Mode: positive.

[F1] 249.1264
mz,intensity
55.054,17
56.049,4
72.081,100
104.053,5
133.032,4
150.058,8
[M+H]+ of C10H20N2O3S; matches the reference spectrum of CSCCC(NC(=O)C(N)C(C)C)C(=O)O. Retention 332 s. Energy setting: 50.

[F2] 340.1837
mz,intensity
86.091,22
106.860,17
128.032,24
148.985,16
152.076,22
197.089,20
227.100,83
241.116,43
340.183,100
Main product ions: 241.116 C9H18N2NaO4+, 227.100 C8H16N2NaO4+. Ion C14H27N3NaO5+, likely [M+Na]+ of C14H27N3O5; structure open. Retention 334 s. Energy setting: 50.

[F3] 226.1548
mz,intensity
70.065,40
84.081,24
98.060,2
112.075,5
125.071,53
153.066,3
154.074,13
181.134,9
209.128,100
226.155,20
Composition C11H20N3O2+; not identified further. Class: Carboxylic acids and derivatives. Retention 336 s. Energy setting: 50.

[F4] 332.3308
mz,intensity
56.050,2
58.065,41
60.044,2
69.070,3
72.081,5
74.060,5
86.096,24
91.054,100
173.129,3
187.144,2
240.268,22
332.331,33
Assigned ions: 91.054 C7H7+, 86.096 C5H12N+, 58.065 C3H8N+. Composition C23H42N+; not identified further. Class: Benzene and substituted derivatives. Retention 333 s. Energy setting: 50.

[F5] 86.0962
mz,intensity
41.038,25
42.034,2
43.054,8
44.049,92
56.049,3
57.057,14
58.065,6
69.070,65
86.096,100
Fragments: 69.070 C5H9+, 58.065 C3H8N+, 44.049 C2H6N+, 43.054 C3H7+, 41.038 C3H5+. Composition C5H12N+; not identified further. Retention 333 s. Energy setting: 50.

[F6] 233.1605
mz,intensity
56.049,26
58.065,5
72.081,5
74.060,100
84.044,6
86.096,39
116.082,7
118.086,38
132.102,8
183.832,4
Composition C9H21N4O3+; not identified further. Retention 334 s. Energy setting: 50.

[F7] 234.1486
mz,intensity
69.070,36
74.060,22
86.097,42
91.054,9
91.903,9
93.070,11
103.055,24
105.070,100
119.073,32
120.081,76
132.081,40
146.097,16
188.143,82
Composition C14H20NO2+; not identified further. Retention 335 s. Energy setting: 50.

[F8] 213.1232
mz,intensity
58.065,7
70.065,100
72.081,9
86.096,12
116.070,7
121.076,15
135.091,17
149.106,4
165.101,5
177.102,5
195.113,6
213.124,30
Peaks explained: 135.091 C8H11N2+, 121.076 C7H9N2+, 70.065 C4H8N+. Composition C10H17N2O3+; not identified further. Class: Carboxylic acids and derivatives. Possibly formed in the source. Retention 332 s. Energy setting: 50.

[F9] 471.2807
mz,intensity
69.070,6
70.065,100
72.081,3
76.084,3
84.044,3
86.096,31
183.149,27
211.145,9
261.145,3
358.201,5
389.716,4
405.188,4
Fragment formulas: 358.201 C21H28NO4+, 261.145 C11H21N2O5+, 183.149 C10H19N2O+, 86.096 C5H12N+, 70.065 C4H8N+, 69.070 C5H9+. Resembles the [M+H]+ spectrum of diprotin A (CCC(C)C(N)C(=O)N1CCCC1C(=O)NC(C(=O)O)C(C)CC, m/z 342.2387); the precursor differs by +C5H7NO3. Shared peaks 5, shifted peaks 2. Likely C22H38N4O7, observed as [M+H]+. The formula is firmer than the structure. Retention 334 s. Energy setting: 50.

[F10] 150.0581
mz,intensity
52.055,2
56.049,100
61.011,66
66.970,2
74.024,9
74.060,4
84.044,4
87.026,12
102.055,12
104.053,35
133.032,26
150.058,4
Neutral losses: CH2O2 (formic acid (or H2O + CO)) to 104.053. Level 2: Methionine | C5H11NO2S | [M+H]+ | CSCCC(N)C(=O)O. Retention 333 s. Energy setting: 50.

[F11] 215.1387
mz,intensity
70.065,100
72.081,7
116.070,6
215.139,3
Composition C10H19N2O3+; not identified further. Class: Carboxylic acids and derivatives. Possibly formed in the source. Retention 333 s. Energy setting: 50.

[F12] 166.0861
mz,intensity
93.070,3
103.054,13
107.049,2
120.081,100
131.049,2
Neutral losses: CH2O2 (formic acid (or H2O + CO)) to 120.081. Diagnostic: 120.081 phenylalanine immonium. Phenylalanine, C9H11NO2, [M+H]+, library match (level 2). SMILES NC(Cc1ccccc1)C(=O)O. Belongs to Carboxylic acids and derivatives. Retention 336 s. Energy setting: 50.

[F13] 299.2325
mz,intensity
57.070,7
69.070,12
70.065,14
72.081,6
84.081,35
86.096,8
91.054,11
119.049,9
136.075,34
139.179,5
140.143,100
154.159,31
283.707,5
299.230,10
Ion C16H31N2O3+, likely [M+H]+ of C16H30N2O3; structure open. Class: Carboxylic acids and derivatives. Retention 335 s. Energy setting: 50.
Ranked candidates for C16H30N2O3 [M+H]+: CC(C)CC(NC(=O)C(C(C)C)N1CCCCC1)C(=O)O, p=7% | CCC(C)C(NC(=O)C(C(C)C)N1CCCCC1)C(=O)O (in silico), p=7% | not listed, p=86%

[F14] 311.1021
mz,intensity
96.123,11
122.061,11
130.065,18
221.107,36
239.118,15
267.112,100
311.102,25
Composition C17H15N2O4+; not identified further. Retention 337 s. Energy setting: 50.

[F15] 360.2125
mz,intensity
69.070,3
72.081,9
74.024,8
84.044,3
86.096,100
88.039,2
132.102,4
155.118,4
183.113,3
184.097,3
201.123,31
Ion C16H30N3O6+, likely [M+H]+ of C16H29N3O6; structure open. Retention 332 s. Energy setting: 50.

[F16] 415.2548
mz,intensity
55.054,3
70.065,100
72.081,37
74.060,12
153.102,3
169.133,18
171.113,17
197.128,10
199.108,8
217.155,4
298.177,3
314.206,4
Ion C19H35N4O6+, likely [M+H]+ of C19H34N4O6; structure open. Class: Polypeptides. Retention 336 s. Energy setting: 50.
Ranked candidates for C19H34N4O6 [M+H]+: CC(C)C(NC(=O)C(NC(=O)C1CCCN1C(=O)C(N)C(C)O)C(C)C)C(=O)O (in silico), p=21% | not listed, p=79%

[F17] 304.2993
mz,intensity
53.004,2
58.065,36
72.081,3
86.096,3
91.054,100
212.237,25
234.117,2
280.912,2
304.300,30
Peaks explained: 212.237 C14H30N+, 91.054 C7H7+, 58.065 C3H8N+. Benzododecinium, CCCCCCCCCCCC[N+](C)(C)Cc1ccccc1 or a close isomer (C21H38N, [M]+). Class: Benzene and substituted derivatives. Retention 333 s. Energy setting: 50.
Ranked candidates for C21H38N [M]+: Benzododecinium, CCCCCCCCCCCC[N+](C)(C)Cc1ccccc1, p=97% | not listed, p=3%

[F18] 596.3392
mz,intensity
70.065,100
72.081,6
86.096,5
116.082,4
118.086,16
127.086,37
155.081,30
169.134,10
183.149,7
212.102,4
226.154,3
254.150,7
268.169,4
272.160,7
Main product ions: 127.086 C6H11N2O+, 70.065 C4H8N+. Ion C27H46N7O8+, likely [M+H]+ of C27H45N7O8; structure open. Class: Polypeptides. Retention 334 s. Energy setting: 50.
Ranked candidates for C27H45N7O8 [M+H]+: CC(C)CC(NC(=O)C1CCCN1C(=O)CN)C(=O)NCC(=O)N1CCCC1C(=O)NC(C(=O)NCC(=O)O)C(C)C (in silico), p=10% | not listed, p=90%

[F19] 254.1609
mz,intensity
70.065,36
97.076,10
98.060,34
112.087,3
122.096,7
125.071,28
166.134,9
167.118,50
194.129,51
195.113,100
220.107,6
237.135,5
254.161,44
Fragments: 195.113 C10H15N2O2+, 194.129 C10H16N3O+. Composition C11H20N5O2+; not identified further. Class: Carboxylic acids and derivatives. Retention 333 s. Energy setting: 50.

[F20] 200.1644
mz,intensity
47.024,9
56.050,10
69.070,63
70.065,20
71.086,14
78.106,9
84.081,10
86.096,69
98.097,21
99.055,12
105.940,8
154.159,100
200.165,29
Ion C11H22NO2+, likely [M+H]+ of C11H21NO2; structure open. Retention 336 s. Energy setting: 50.

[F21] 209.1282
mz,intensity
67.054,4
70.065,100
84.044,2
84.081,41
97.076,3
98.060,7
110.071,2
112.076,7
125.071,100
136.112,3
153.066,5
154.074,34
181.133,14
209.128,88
Assigned ions: 125.071 C6H9N2O+, 84.081 C5H10N+, 70.065 C4H8N+. Composition C11H17N2O2+; not identified further. Class: Carboxylic acids and derivatives. Retention 335 s. Energy setting: 50.

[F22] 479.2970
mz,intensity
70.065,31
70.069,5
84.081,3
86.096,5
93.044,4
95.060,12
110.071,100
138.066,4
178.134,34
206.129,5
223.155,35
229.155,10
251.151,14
Main product ions: 223.155 C11H19N4O+, 110.071 C5H8N3+. Composition C23H39N6O5+; not identified further. Class: Polypeptides. Retention 335 s. Energy setting: 50.

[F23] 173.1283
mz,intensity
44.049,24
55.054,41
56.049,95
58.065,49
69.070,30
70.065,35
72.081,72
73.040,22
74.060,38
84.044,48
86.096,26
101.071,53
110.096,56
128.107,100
Main product ions: 128.107 C7H14NO+, 56.049 C3H6N+. Composition C8H17N2O2+; not identified further. Retention 335 s. Energy setting: 50.

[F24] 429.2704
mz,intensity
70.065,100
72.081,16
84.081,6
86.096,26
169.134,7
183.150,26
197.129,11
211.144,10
Main product ions: 183.150 C10H19N2O+, 86.096 C5H12N+, 72.081 C4H10N+, 70.065 C4H8N+. Ion C20H37N4O6+, likely [M+H]+ of C20H36N4O6; structure open. Class: Polypeptides. Retention 335 s. Energy setting: 50.
Ranked candidates for C20H36N4O6 [M+H]+: CCC(C)C(NC(=O)C1CCCN1C(=O)C(N)C(C)C)C(=O)NC(C(=O)O)C(C)O (in silico), p=8% | CC(C)CC(NC(=O)C1CCCN1C(=O)C(N)C(C)C)C(=O)NC(C(=O)O)C(C)O (in silico), p=4% | not listed, p=88%

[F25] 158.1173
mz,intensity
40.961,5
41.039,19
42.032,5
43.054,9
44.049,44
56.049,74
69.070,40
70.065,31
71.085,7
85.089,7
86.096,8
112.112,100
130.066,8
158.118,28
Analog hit: Azepane-2-carboxylic acid | O=C(O)C1CCCCCN1 | [M+H]+ | delta +14.0157 | +CH2. 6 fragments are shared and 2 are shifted. Ion C8H16NO2+, neutral C8H15NO2. Most simply one more CH2 (methylated form or homolog), position undetermined. The scaffold is a hypothesis. Retention 333 s. Energy setting: 50.

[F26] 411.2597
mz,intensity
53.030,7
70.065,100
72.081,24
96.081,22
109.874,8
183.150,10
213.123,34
Ion C20H35N4O5+, likely [M+H]+ of C20H34N4O5; structure open. Class: Polypeptides. Retention 334 s. Energy setting: 50.
Ranked candidates for C20H34N4O5 [M+H]+: CC(C)C(N)C(=O)NC(C(=O)N1CCCC1C(=O)N1CCCC1C(=O)O)C(C)C, p=48% | Pro-Val-Val-Pro, CC(C)C(NC(=O)C1CCCN1)C(=O)NC(C(=O)N1CCCC1C(=O)O)C(C)C, p=4% | not listed, p=48%

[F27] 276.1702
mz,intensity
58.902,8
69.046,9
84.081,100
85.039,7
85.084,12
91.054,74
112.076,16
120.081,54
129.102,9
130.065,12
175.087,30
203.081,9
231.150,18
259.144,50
Ion C15H22N3O2+, likely [M+H]+ of C15H21N3O2; structure open. Class: Carboxylic acids and derivatives. Retention 333 s. Energy setting: 50.
Ranked candidates for C15H21N3O2 [M+H]+: 3-(4-aminobutyl)-6-benzylpiperazine-2,5-dione, NCCCCC1NC(=O)C(Cc2ccccc2)NC1=O, p=17% | CC(C)(N)CC1NC(=O)C(Cc2ccccc2)NC1=O (in silico), p=5% | not listed, p=78%

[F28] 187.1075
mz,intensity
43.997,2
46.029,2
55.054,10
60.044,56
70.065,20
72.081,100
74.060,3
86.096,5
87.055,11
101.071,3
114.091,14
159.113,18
Peaks explained: 72.081 C4H10N+, 60.044 C2H6NO+. Composition C8H15N2O3+; not identified further. Class: Carboxylic acids and derivatives. Possibly formed in the source. Retention 332 s. Energy setting: 50.

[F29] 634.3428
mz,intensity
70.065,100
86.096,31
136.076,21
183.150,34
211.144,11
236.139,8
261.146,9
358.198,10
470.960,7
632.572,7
Assigned ions: 183.150 C10H19N2O+, 136.076 C8H10NO+, 86.096 C5H12N+, 70.065 C4H8N+. Ion C31H48N5O9+, likely [M+H]+ of C31H47N5O9; structure open. Class: Polypeptides. Retention 335 s. Energy setting: 50.

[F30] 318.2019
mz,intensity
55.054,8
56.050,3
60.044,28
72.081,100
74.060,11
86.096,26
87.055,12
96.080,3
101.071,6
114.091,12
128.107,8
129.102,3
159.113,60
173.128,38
Ion C14H28N3O5+, likely [M+H]+ of C14H27N3O5; structure open. Class: Carboxylic acids and derivatives. Retention 334 s. Energy setting: 50.
Ranked candidates for C14H27N3O5 [M+H]+: Ser-Val-Leu, CC(C)CC(NC(=O)C(NC(=O)C(N)CO)C(C)C)C(=O)O, p=12% | Ser-Leu-Val, CC(C)CC(NC(=O)C(N)CO)C(=O)NC(C(=O)O)C(C)C, p=6% | Ser-Val-Ile, CCC(C)C(NC(=O)C(NC(=O)C(N)CO)C(C)C)C(=O)O, p=4% | not listed, p=78%

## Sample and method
Species: Escherichia coli
Acquired on: Thermo Orbitrap Exploris 240
Sample: material: culture supernatant; time: 0 h; dose: 4x MIC; strain: clinical isolate
Dataset: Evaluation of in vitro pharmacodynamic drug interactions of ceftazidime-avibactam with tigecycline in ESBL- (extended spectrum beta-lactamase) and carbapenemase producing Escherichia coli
